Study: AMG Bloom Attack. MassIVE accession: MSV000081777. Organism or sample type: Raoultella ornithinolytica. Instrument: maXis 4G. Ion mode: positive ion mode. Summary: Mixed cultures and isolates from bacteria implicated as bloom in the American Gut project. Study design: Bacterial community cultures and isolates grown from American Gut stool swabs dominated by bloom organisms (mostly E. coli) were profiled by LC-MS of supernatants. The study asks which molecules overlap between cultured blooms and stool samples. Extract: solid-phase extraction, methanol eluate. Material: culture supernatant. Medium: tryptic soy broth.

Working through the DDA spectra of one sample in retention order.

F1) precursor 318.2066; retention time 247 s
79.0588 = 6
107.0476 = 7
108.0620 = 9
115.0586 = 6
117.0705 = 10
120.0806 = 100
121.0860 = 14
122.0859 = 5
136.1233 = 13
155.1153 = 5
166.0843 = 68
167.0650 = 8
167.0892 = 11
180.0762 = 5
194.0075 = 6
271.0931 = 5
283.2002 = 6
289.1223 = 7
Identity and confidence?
Composition C19H28NO3+; not identified further. Class: Carboxylic acids and derivatives. (p = 0.99).
Peak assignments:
166.0843 = C9H12NO2+
120.0806 = C8H10N+
117.0705 = C9H9+
107.0476 = C7H7O+

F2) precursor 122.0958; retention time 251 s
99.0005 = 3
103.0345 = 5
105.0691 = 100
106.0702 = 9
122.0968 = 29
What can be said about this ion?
Composition C8H12N+; not identified further. (p = 1.00).
Peak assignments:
122.0968 = C8H12N+ precursor
105.0691 = C8H9+

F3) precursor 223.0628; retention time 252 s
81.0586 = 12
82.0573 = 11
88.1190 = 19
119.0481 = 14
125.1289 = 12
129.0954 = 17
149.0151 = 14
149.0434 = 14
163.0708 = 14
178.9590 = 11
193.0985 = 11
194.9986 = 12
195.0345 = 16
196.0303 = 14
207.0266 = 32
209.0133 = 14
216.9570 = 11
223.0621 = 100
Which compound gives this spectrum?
No confident match or formula.

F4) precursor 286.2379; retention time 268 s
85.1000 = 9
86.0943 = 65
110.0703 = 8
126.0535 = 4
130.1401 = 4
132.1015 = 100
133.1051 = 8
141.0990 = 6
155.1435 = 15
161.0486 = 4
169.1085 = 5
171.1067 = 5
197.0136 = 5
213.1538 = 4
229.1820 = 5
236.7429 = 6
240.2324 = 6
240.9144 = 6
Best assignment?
Likely formula C16H31NO3 ([M+H]+, ion C16H32NO3+). Class: Carboxylic acids and derivatives. (p = 0.98).
Structure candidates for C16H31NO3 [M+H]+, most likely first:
30% Leu-C10:0, CCCCCCCCCC(=O)NC(CC(C)C)C(=O)O
10% 2-(decanoylamino)hexanoic acid, CCCCCCCCCC(=O)NC(CCCC)C(=O)O
4% 2-(decanoylamino)-3-methylpentanoic acid, CCCCCCCCCC(=O)NC(C(=O)O)C(C)CC (in silico)
56% something else
Peak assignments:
240.2324 = C15H30NO+
155.1435 = C10H19O+
132.1015 = C6H14NO2+
126.0535 = C6H8NO2+
86.0943 = C5H12N+
85.1000 = C6H13+

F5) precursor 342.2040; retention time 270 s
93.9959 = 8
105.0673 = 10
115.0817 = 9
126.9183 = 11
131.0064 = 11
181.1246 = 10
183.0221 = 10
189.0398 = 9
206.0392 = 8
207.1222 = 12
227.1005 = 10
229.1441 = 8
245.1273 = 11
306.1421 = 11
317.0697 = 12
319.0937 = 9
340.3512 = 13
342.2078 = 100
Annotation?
Unknown.

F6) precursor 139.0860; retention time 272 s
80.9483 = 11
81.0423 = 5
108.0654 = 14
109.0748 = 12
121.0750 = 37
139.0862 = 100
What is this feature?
Likely formula C7H10N2O ([M+H]+, ion C7H11N2O+). (p = 0.90).
Structure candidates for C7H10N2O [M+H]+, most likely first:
37% 3-(2-methyl-1H-imidazol-5-yl)prop-2-en-1-ol, Cc1ncc(C=CCO)[nH]1
10% 6,7-dihydro-5H-pyrrolo[1,2-a]imidazol-7-ylmethanol, OCC1CCn2ccnc21
8% (5-cyclopropyl-1H-imidazol-2-yl)methanol, OCc1ncc(C2CC2)[nH]1
45% something else
Peak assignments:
139.0862 = C7H11N2O+ precursor
121.0750 = C7H9N2+
109.0748 = C6H9N2+

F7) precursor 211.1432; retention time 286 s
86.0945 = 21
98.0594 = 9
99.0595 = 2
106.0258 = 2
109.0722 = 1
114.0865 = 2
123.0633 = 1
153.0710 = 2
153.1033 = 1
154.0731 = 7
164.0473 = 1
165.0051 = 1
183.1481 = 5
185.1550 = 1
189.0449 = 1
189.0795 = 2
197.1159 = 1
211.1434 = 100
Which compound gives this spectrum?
Composition C11H19N2O2+; not identified further. Class: Carboxylic acids and derivatives. (p = 0.99).
Structure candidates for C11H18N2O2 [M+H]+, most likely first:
16% Cyclo(proline-leucine), CC(C)CC1NC(=O)C2CCCN2C1=O
4% CCCCC1NC(=O)C2CCCN2C1=O
80% something else
Peak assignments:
211.1434 = C11H19N2O2+ precursor
183.1481 = C10H19N2O+
98.0594 = C5H8NO+
86.0945 = C5H12N+

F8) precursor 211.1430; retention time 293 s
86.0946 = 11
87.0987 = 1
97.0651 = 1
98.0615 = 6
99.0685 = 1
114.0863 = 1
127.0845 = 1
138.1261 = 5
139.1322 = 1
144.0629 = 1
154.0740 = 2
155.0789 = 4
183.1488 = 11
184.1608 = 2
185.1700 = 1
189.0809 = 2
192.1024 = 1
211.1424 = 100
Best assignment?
Composition C11H19N2O2+; not identified further. Class: Carboxylic acids and derivatives. (p = 0.97).
Structure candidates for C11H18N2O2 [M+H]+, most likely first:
35% Cyclo(proline-leucine), CC(C)CC1NC(=O)C2CCCN2C1=O
5% CCCCC1NC(=O)C2CCCN2C1=O
60% something else
Peak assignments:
211.1424 = C11H19N2O2+ precursor
183.1488 = C10H19N2O+
155.0789 = C7H11N2O2+
138.1261 = C9H16N+
127.0845 = C6H11N2O+
97.0651 = C6H9O+
86.0946 = C5H12N+
